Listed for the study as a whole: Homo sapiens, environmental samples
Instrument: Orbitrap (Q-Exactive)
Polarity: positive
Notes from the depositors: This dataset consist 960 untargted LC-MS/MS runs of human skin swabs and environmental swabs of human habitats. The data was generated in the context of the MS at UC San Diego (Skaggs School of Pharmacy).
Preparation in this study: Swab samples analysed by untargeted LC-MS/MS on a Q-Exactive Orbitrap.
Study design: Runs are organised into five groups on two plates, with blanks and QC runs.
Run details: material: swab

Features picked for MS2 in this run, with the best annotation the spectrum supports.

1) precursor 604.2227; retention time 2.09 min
{81.0341, 17 / 85.0286, 10 / 109.0290, 15 / 123.0442, 17 / 140.0468, 26 / 149.0598, 20 / 155.0701, 43 "C8H11O3+" / 167.0703, 110 "C9H11O3+" / 168.0740, 12 / 171.0650, 10 / 177.0546, 75 "C10H9O3+" / 181.0494, 1000 "C9H9O4+" / 182.0529, 118 / 191.0699, 15 / 192.0772, 10 / 199.0601, 83 "C9H11O5+" / 209.0807, 65 "C11H13O4+" / 227.0913, 64 "C11H15O5+" / 325.0916, 74 "C15H17O8+" / 326.0941, 13 / 343.1017, 63 "C15H19O9+" / 344.1047, 11 / 443.1673, 37}
-> Likely formula C26H34O15 ([M+NH4]+, ion C26H38NO15+). Class: Tannins. (p = 1.00).
Candidates for C26H34O15 [M+NH4]+, with the chance of each: 0.45 COc1cc(C(=O)OCC2OC(OC(CO)C(O)c3cc(OC)c(O)c(OC)c3)C(O)C(O)C2O)cc(OC)c1O | 0.10 COc1cc(C(=O)OCC2OC(Oc3c(OC)cc(C(O)C(O)CO)cc3OC)C(O)C(O)C2O)cc(OC)c1O (in silico) | 0.45 none of these

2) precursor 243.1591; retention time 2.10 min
{79.0548, 117 "C6H7+" / 81.0704, 225 "C6H9+" / 95.0496, 597 "C6H7O+" / 95.0859, 289 "C7H11+" / 97.0652, 105 "C6H9O+" / 98.0604, 114 / 99.0444, 457 "C5H7O2+" / 99.0808, 102 "C6H11O+" / 101.0600, 151 "C5H9O2+" / 105.0702, 188 "C8H9+" / 107.0858, 253 "C8H11+" / 109.0650, 315 "C7H9O+" / 109.1013, 116 "C8H13+" / 119.0857, 126 "C9H11+" / 121.0649, 97 "C8H9O+" / 121.1013, 116 "C9H13+" / 123.0806, 1000 / 124.0839, 92 / 125.0599, 130 "C7H9O2+" / 125.0961, 370 / 127.0754, 131 "C7H11O2+" / 137.0961, 92 "C9H13O+" / 139.0754, 102 "C8H11O2+" / 141.0909, 220 "C8H13O2+" / 143.1065, 197 "C8H15O2+" / 144.0654, 162 / 149.0960, 527 "C10H13O+ loss of C3H10O3" / 151.0753, 323 / 153.0909, 371 "C9H13O2+ loss of C4H10O2" / 167.1064, 208 "C10H15O2+ loss of C3H8O2" / 169.0858, 111 "C9H13O3+ loss of C4H10O" / 187.0964, 155 "C9H15O4+ loss of C4H8" / 189.1271, 116 "C13H17O+ loss of 3 H2O" / 207.1378, 697 "C13H19O2+ loss of 2 H2O" / 208.1416, 111 / 225.1482, 181 "C13H21O3+ loss of H2O"}
-> Likely formula C13H22O4 ([M+H]+, ion C13H23O4+). (p = 0.85)

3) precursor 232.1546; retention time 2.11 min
{81.0704, 159 "C6H9+" / 86.0969, 224 / 93.0706, 145 "C7H9+" / 95.0504, 114 / 95.0860, 320 "C7H11+" / 99.0456, 95 / 101.0247, 96 / 101.0601, 126 "C5H9O2+" / 105.0712, 107 / 107.0858, 201 "C8H11+" / 109.0662, 104 / 111.0808, 132 "C7H11O+" / 119.0857, 159 "C9H11+" / 121.1027, 94 / 125.0979, 98 / 130.1227, 1000 / 133.1013, 205 "C10H13+ loss of CH9NO4" / 137.0962, 155 "C9H13O+ loss of C2H9NO3" / 140.1072, 121 / 145.1029, 96 / 151.1119, 250 "C10H15O+ loss of CH7NO3" / 154.1247, 96 / 155.1085, 97 / 158.1196, 272 / 161.0983, 100 / 168.1019, 163 "C9H14NO2+ loss of C2H8O2" / 168.1403, 105 / 173.0957, 228 / 179.1065, 565 "C11H15O2+ loss of 2 H2O + NH3" / 186.1149, 113 / 186.1485, 118 "C10H20NO2+ loss of CH2O2" / 197.1171, 578 "C11H17O3+ loss of H2O + NH3" / 214.1439, 215 "C11H20NO3+ loss of H2O" / 215.1305, 296 / 215.1472, 99 / 232.1547, 186 "C11H22NO4+ (precursor)"}
-> Tentative composition C11H22NO4+. (p = 0.78)

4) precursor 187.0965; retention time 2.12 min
{79.0548, 125 "C6H7+" / 81.0704, 237 "C6H9+" / 82.0738, 18 / 93.0703, 20 / 95.0495, 11 / 95.0860, 379 "C7H11+ loss of C2H4O4" / 96.0893, 33 / 97.0652, 14 / 99.0809, 13 / 101.0237, 16 / 105.0702, 110 "C8H9+ loss of CH6O4" / 106.0736, 10 / 107.0857, 22 / 111.0807, 29 / 123.0806, 1000 / 124.0839, 107 / 125.0960, 27 / 133.0648, 15 / 135.0803, 12 / 141.0909, 172 "C8H13O2+ loss of CH2O2" / 142.0944, 17 / 151.0753, 213 "C9H11O2+ loss of 2 H2O" / 152.0786, 28 / 153.0909, 33 / 169.0858, 90 "C9H13O3+ loss of H2O" / 171.1017, 10 / 187.0965, 97 "C9H15O4+ (precursor)"}
-> Composition C9H15O4+; not identified further. (p = 1.00)

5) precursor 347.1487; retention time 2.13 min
{107.0495, 172 "C7H7O+" / 121.0649, 165 "C8H9O+" / 123.0443, 137 "C7H7O2+" / 129.0699, 113 "C10H9+" / 137.0597, 205 "C8H9O2+" / 147.0440, 374 "C9H7O2+" / 147.0803, 116 "C10H11O+" / 149.0597, 242 "C9H9O2+" / 151.0753, 90 "C9H11O2+" / 153.0546, 204 "C8H9O3+" / 157.0647, 148 "C11H9O+" / 161.0595, 79 "C10H9O2+" / 163.0754, 104 "C10H11O2+" / 167.0702, 820 "C9H11O3+" / 168.0737, 102 / 175.0753, 1000 "C11H11O2+" / 176.0788, 138 / 179.0702, 75 "C10H11O3+" / 180.0779, 111 "C10H12O3+•" / 181.0858, 854 "C10H13O3+" / 182.0894, 109 / 185.0807, 127 "C9H13O4+" / 193.0856, 149 "C11H13O3+" / 211.0752, 256 "C14H11O2+" / 225.0911, 83 "C15H13O2+" / 243.1014, 79 "C15H15O3+" / 251.1069, 92 "C17H15O2+ loss of C2H8O4" / 253.0857, 85 "C16H13O3+ loss of C3H10O3" / 269.0797, 105 "C16H13O4+ loss of C3H10O2" / 271.0965, 162 "C16H15O4+ loss of C3H8O2" / 283.0952, 76 / 297.1115, 78 "C18H17O4+ loss of CH6O2" / 301.1065, 299 "C17H17O5+ loss of C2H6O" / 303.1222, 86 "C17H19O5+ loss of C2H4O" / 329.1382, 125 "C19H21O5+ loss of H2O" / 347.1487, 112 "C19H23O6+ (precursor)"}
-> Composition C19H23O6+; not identified further. (p = 1.00)

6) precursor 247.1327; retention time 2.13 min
{93.0703, 149 "C7H9+" / 95.0496, 558 "C6H7O+" / 105.0702, 300 "C8H9+" / 107.0858, 157 "C8H11+" / 109.0651, 138 "C7H9O+" / 111.0443, 177 "C6H7O2+" / 119.0857, 402 "C9H11+" / 123.0806, 589 / 131.0856, 390 "C10H11+" / 135.0804, 222 "C9H11O+" / 143.0856, 198 "C11H11+" / 145.0648, 135 "C10H9O+" / 145.1011, 440 "C11H13+" / 149.0960, 187 "C10H13O+ loss of C5H6O2" / 157.1012, 148 "C12H13+ loss of C3H6O3" / 158.0727, 151 "C11H10O+•" / 159.0804, 563 "C11H11O+ loss of C4H8O2" / 159.1166, 254 "C12H15+ loss of C3H4O3" / 161.0960, 193 "C11H13O+ loss of C4H6O2" / 171.0802, 159 "C12H11O+ loss of C3H8O2" / 171.1166, 214 "C13H15+ loss of C2H4O3" / 172.0881, 172 "C12H12O+•" / 173.0960, 178 "C12H13O+ loss of C3H6O2" / 173.1323, 221 "C13H17+ loss of C2H2O3" / 183.1168, 215 "C14H15+ loss of CH2O2 + H2O" / 187.0753, 200 "C12H11O2+ loss of C3H8O" / 187.1115, 318 "C13H15O+ loss of C2H4O2" / 188.1281, 186 / 189.0907, 286 "C12H13O2+ loss of C3H6O" / 199.1116, 1000 "C14H15O+ loss of CH4O2" / 200.1144, 166 / 201.1274, 287 "C14H17O+ loss of CH2O2" / 211.1118, 398 "C15H15O+ loss of 2 H2O" / 217.1221, 272 "C14H17O2+ loss of CH2O" / 229.1225, 358 "C15H17O2+ loss of H2O" / 247.1325, 930 "C15H19O3+ (precursor)"}
-> Composition C15H19O3+; not identified further. (p = 1.00)

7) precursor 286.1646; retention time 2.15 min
{85.0402, 38 / 95.0495, 14 / 97.0653, 11 / 99.0446, 22 / 101.0601, 13 / 107.0857, 13 / 109.0651, 15 / 111.0809, 10 / 115.0871, 12 / 116.0708, 23 / 121.1013, 13 / 123.0807, 10 / 126.0551, 26 / 128.0707, 44 "C6H10NO2+" / 132.0292, 12 / 135.0804, 12 / 141.0910, 12 / 142.0863, 25 / 144.0655, 137 "C6H10NO3+" / 145.0692, 11 / 149.0961, 30 / 163.0753, 18 / 167.0701, 30 / 172.0604, 1000 "C7H10NO4+" / 173.0639, 89 / 184.1697, 15 / 195.1017, 16 / 207.1378, 30 / 209.1157, 11 / 213.1115, 11 / 222.1486, 11 / 225.1485, 11 / 240.1593, 101 "C13H22NO3+ loss of CH2O2" / 241.1626, 16 / 242.1752, 12 / 286.1644, 76 "C14H24NO5+ (precursor)"}
-> Likely formula C14H23NO5 ([M+H]+, ion C14H24NO5+). Class: Carboxylic acids and derivatives. (p = 0.94)

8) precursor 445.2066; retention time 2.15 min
{85.0289, 37 "C4H5O2+" / 93.0703, 19 "C7H9+" / 95.0496, 54 "C6H7O+" / 105.0702, 46 "C8H9+" / 111.0443, 148 "C6H7O2+" / 119.0857, 46 "C9H11+" / 121.1013, 24 / 123.0806, 30 / 131.0855, 27 "C10H11+" / 133.0649, 23 "C9H9O+" / 145.1011, 54 "C11H13+" / 147.0803, 54 "C10H11O+" / 149.0961, 22 "C10H13O+" / 155.1065, 43 / 157.1011, 19 "C12H13+" / 159.0804, 63 "C11H11O+" / 159.1167, 56 "C12H15+" / 161.0958, 19 "C11H13O+" / 167.1066, 24 / 173.1324, 29 "C13H17+" / 175.0752, 100 "C11H11O2+" / 183.1167, 20 "C14H15+" / 187.1116, 73 "C13H15O+" / 189.0909, 46 "C12H13O2+" / 193.0858, 226 "C11H13O3+" / 194.0892, 33 / 199.1116, 76 "C14H15O+" / 201.1273, 43 "C14H17O+" / 211.1115, 59 "C15H15O+" / 217.1221, 79 "C14H17O2+" / 229.1220, 62 "C15H17O2+" / 235.1325, 28 / 247.1326, 201 "C15H19O3+" / 248.1358, 43 / 265.1432, 1000 "C15H21O4+" / 266.1465, 201}
-> C21H32O10, [M+H]+, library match (level 2). SMILES O=C(O)C=C(C)C=CC1(O)C2(C)COC1(C)CC(OC1OC(CO)C(O)C(O)C1O)C2 Stereochemistry is not determined. Belongs to Prenol lipids.

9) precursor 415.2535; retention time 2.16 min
{86.0969, 13 / 87.0446, 58 "C4H7O2+" / 89.0602, 1000 "C4H9O2+" / 90.0636, 51 / 107.0706, 24 "C4H11O3+" / 123.0446, 13 / 131.0703, 15 "C6H11O3+" / 133.0860, 600 "C6H13O3+" / 134.0893, 44 / 177.1121, 140 "C8H17O4+" / 178.1156, 13 / 216.1225, 12 / 221.1374, 15 "C10H21O5+" / 245.1384, 18 / 415.2500, 23 "C18H39O10+ (precursor)"}
-> Tentative: Nonaethylene glycol (C18H38O10, [M+H]+), OCCOCCOCCOCCOCCOCCOCCOCCOCCO, or a close isomer. Belongs to Organic oxygen compounds / Organooxygen compounds.

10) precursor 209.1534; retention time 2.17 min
{81.0704, 250 "C6H9+" / 83.0861, 134 "C6H11+" / 85.0653, 246 "C5H9O+" / 93.0703, 514 "C7H9+" / 95.0496, 221 "C6H7O+" / 95.0860, 295 "C7H11+" / 99.0444, 949 "C5H7O2+" / 99.0808, 483 "C6H11O+" / 105.0702, 466 "C8H9+" / 107.0858, 446 "C8H11+" / 109.0651, 496 "C7H9O+" / 109.1014, 358 "C8H13+" / 111.0807, 212 "C7H11O+ loss of C6H10O" / 119.0857, 646 "C9H11+ loss of C4H10O2" / 121.0650, 147 "C8H9O+ loss of C5H12O" / 121.1013, 333 "C9H13+ loss of C4H8O2" / 123.0805, 436 / 125.0962, 252 / 127.0754, 233 "C7H11O2+ loss of C6H10" / 131.0856, 531 "C10H11+ loss of C3H10O2" / 133.1012, 1000 "C10H13+ loss of C3H8O2" / 135.0804, 377 "C9H11O+ loss of C4H10O" / 145.1010, 133 "C11H13+ loss of C2H8O2" / 147.1168, 156 "C11H15+ loss of C2H6O2" / 149.0598, 195 / 149.0960, 406 "C10H13O+ loss of C3H8O" / 149.1324, 291 "C11H17+ loss of C2H4O2" / 151.0754, 137 "C9H11O2+ loss of C4H10" / 151.1117, 958 "C10H15O+ loss of C3H6O" / 153.0909, 903 "C9H13O2+ loss of C4H8" / 163.1116, 131 "C11H15O+ loss of C2H6O" / 173.1324, 444 "C13H17+ loss of 2 H2O" / 191.1065, 136 / 191.1428, 320 "C13H19O+ loss of H2O" / 193.1224, 276 "C12H17O2+ loss of CH4" / 209.1533, 427 "C13H21O2+ (precursor)"}
-> Composition C13H21O2+; not identified further. (p = 1.00)

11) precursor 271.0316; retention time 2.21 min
{92.0499, 125 "C6H6N+ from *c1ccc(N)cc1" / 108.0447, 301 "C6H6NO+" / 109.0480, 20 / 110.0603, 34 / 116.0279, 26 "C3H6N3S+" / 137.0962, 12 / 154.1226, 33 / 156.0113, 1000 "C6H6NO2S+ from *S(=O)(=O)c1ccc(N)cc1" / 157.0148, 74 / 158.0064, 29 / 165.0697, 24 / 183.0803, 25 / 193.0637, 12 / 211.0754, 26 / 211.1324, 11 / 271.0316, 139 "C9H11N4O2S2+ (precursor)"}
-> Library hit: sulfamethizole; C9H10N4O2S2; [M+H]+; Cc1nnc(NS(=O)(=O)c2ccc(N)cc2)s1. Isomers are not excluded. Class: Benzenoids > Benzene and substituted derivatives.

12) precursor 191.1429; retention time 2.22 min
{81.0705, 71 "C6H9+" / 91.0548, 116 "C7H7+" / 93.0703, 186 "C7H9+ loss of C6H10O" / 95.0496, 85 "C6H7O+ loss of C7H12" / 95.0860, 67 "C7H11+ loss of C6H8O" / 105.0703, 419 "C8H9+ loss of C5H10O" / 107.0494, 81 "C7H7O+ loss of C6H12" / 107.0859, 221 "C8H11+ loss of C5H8O" / 109.0651, 68 "C7H9O+ loss of C6H10" / 109.1016, 58 "C8H13+ loss of C5H6O" / 119.0857, 218 "C9H11+ loss of C4H8O" / 121.0650, 158 "C8H9O+ loss of C5H10" / 121.1014, 145 "C9H13+ loss of C4H6O" / 123.0807, 55 / 131.0493, 462 / 131.0856, 352 "C10H11+ loss of C3H8O" / 133.0649, 223 "C9H9O+ loss of C4H10" / 133.1013, 1000 "C10H13+ loss of C3H6O" / 134.1045, 100 / 135.0805, 293 "C9H11O+ loss of C4H8" / 145.0650, 64 / 145.1012, 206 "C11H13+ loss of C2H6O" / 147.0440, 85 / 147.0803, 89 "C10H11O+ loss of C3H8" / 147.1168, 296 "C11H15+ loss of C2H4O" / 149.0598, 862 / 149.0961, 176 "C10H13O+ loss of C3H6" / 149.1325, 163 "C11H17+ loss of C2H2O" / 150.0630, 107 / 161.0597, 290 / 167.9770, 59 / 173.0962, 363 / 173.1324, 397 "C13H17+ loss of H2O" / 174.1360, 76 / 175.1116, 84 "C12H15O+ loss of CH4" / 191.1429, 415 "C13H19O+ (precursor)"}
-> Composition C13H19O+; not identified further. (p = 1.00).
Candidates for C13H18O [M+H]+, with the chance of each: 0.12 4-[(E)-but-2-enylidene]-3,5,5-trimethylcyclohex-2-en-1-one, CC=CC=C1C(C)=CC(=O)CC1(C)C | 0.08 4-(6,6-dimethyl-2-bicyclo[3.1.1]hept-2-enyl)but-3-en-2-one, CC(=O)C=CC1=CCC2CC1C2(C)C | 0.80 none of these

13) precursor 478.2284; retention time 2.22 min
{85.0290, 358 "C4H5O2+" / 87.0446, 419 "C4H7O2+" / 97.0289, 591 "C5H5O2+" / 98.0322, 38 / 107.0495, 788 "C7H7O+" / 108.0528, 66 / 115.0393, 1000 "C5H7O3+" / 116.0426, 65 / 119.0495, 41 / 127.0391, 98 "C6H7O3+" / 131.0493, 75 "C9H7O+" / 133.0496, 817 "C5H9O4+" / 134.0529, 49 / 145.0496, 137 "C6H9O4+" / 149.0597, 356 "C9H9O2+" / 149.0961, 402 "C10H13O+" / 150.0633, 38 / 150.0762, 162 "C5H12NO4+" / 150.0993, 44 / 173.0598, 97 "C11H9O2+" / 173.0961, 156 "C12H13O+" / 185.0959, 65 "C13H13O+" / 191.1065, 137 "C12H15O2+" / 197.0961, 36 "C14H13O+" / 203.0702, 135 "C12H11O3+" / 215.1064, 112 "C14H15O2+" / 233.0810, 47 "C13H13O4+" / 233.1169, 58 "C14H17O3+" / 241.0703, 38 "C11H13O6+" / 245.1170, 138 "C15H17O3+" / 257.1172, 40 "C16H17O3+" / 259.0809, 48 "C11H15O7+" / 275.1278, 59 / 277.0913, 38 "C11H17O8+" / 295.1025, 45 "C11H19O9+" / 447.3465, 36}
-> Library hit: CC(CCc1ccc(O)cc1)OC1OC(COC2OCC(O)(CO)C2O)C(O)C(O)C1O; C21H32O11; [M+NH4]+. Regioisomers cannot be ruled out by MS2. Belongs to Lipids and lipid-like molecules / Fatty Acyls.

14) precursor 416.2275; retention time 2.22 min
{81.0704, 121 "C6H9+" / 84.0813, 89 "C5H10N+" / 86.0970, 23 / 89.0602, 26 / 95.0860, 24 / 99.0444, 68 "C5H7O2+" / 101.0237, 18 / 102.0917, 92 "C5H12NO+" / 115.0392, 93 "C5H7O3+" / 123.0442, 21 / 123.1169, 428 "C9H15+" / 124.1202, 45 / 133.0860, 17 / 145.0494, 143 "C6H9O4+" / 159.0650, 237 "C7H11O4+" / 160.0688, 16 / 162.0760, 34 / 176.0916, 53 "C7H14NO4+" / 202.1072, 733 "C9H16NO4+" / 203.1105, 90 / 216.1229, 1000 "C10H18NO4+" / 217.1262, 125 / 218.1280, 10 / 228.1227, 31 / 242.1384, 43 "C12H20NO4+" / 284.1865, 12 / 298.2012, 15 / 416.2276, 725 "C20H34NO8+ (precursor)"}
-> Likely formula C20H33NO8 ([M+H]+, ion C20H34NO8+). (p = 0.96)

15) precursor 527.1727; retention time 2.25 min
{86.0978, 11 / 110.0725, 9 / 127.0388, 9 / 131.0500, 7 / 137.0598, 28 "C8H9O2+" / 149.0604, 7 / 151.0772, 12 / 154.1245, 11 / 163.0751, 20 "C10H11O2+" / 167.0703, 16 "C9H11O3+" / 172.1342, 6 / 181.0520, 13 / 185.0448, 13 / 195.1019, 10 / 215.1423, 12 / 229.0678, 27 "C8H14NaO6+" / 232.0732, 8 / 233.0781, 50 "C11H14NaO4+" / 267.1564, 31 "C13H24NaO4+" / 271.0979, 7 / 283.1562, 39 / 284.1378, 7 / 301.1107, 10 / 317.0320, 10 / 317.0839, 355 "C11H18NaO9+" / 317.1386, 12 / 318.0873, 51 / 319.0910, 5 / 395.1315, 17 "C17H24NaO9+" / 527.1730, 1000 "C22H32NaO13+ (precursor)"}
-> Likely formula C22H32O13 ([M+Na]+, ion C22H32NaO13+). (p = 0.97).
Candidates for C22H32O13 [M+Na]+, with the chance of each: 0.17 COc1cc(C=CCO)cc(OC)c1OC1OC(COC2OCC(O)(CO)C2O)C(O)C(O)C1O | 0.83 none of these

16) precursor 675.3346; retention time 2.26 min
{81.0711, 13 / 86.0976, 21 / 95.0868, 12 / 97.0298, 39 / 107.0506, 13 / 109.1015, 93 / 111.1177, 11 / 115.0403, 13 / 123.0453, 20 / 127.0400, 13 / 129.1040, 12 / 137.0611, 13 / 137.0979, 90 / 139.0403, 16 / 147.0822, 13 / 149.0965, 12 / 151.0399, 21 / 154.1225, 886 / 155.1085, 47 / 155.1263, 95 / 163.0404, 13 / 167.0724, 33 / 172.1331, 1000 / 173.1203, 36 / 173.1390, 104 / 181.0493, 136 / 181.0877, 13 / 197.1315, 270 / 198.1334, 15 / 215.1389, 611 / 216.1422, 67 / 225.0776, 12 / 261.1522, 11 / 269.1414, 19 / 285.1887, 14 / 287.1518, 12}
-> Unassigned.

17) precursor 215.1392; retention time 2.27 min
{81.0704, 11 / 91.0546, 21 / 93.0703, 21 / 95.0859, 64 "C7H11+" / 109.1014, 176 "C8H13+" / 110.1047, 18 / 111.0806, 13 / 111.1170, 25 / 119.0856, 37 / 125.0960, 12 / 126.1276, 11 / 136.1120, 28 / 137.0960, 188 "C9H13O+ loss of CH6N2O2" / 138.0993, 22 / 154.1225, 1000 "C9H16NO+ loss of CH3NO2" / 155.1069, 38 / 155.1259, 114 / 172.1330, 398 "C9H18NO2+ loss of HNCO" / 173.1176, 12 / 173.1367, 47 / 180.1016, 14 / 197.1284, 40 "C10H17N2O2+ loss of H2O" / 215.1397, 50 "C10H19N2O3+ (precursor)"}
-> Composition C10H19N2O3+; not identified further. (p = 1.00) Co-elutes with 16, which gives this ion as a fragment: possibly formed in the source.

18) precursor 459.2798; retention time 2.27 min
{86.0970, 14 / 87.0446, 73 "C4H7O2+" / 89.0602, 1000 "C4H9O2+" / 90.0635, 45 / 107.0706, 27 "C4H11O3+" / 131.0704, 26 "C6H11O3+" / 133.0860, 601 "C6H13O3+" / 134.0893, 49 / 175.0961, 10 "C8H15O4+" / 177.1120, 133 "C8H17O4+" / 178.1150, 13 / 221.1380, 13 "C10H21O5+" / 447.3464, 16 / 459.2828, 15 "C20H43O11+ (precursor)"}
-> Tentative: decaethylene glycol (C20H42O11, [M+H]+), OCCOCCOCCOCCOCCOCCOCCOCCOCCOCCO, or a close isomer. (Organic oxygen compounds > Organooxygen compounds)
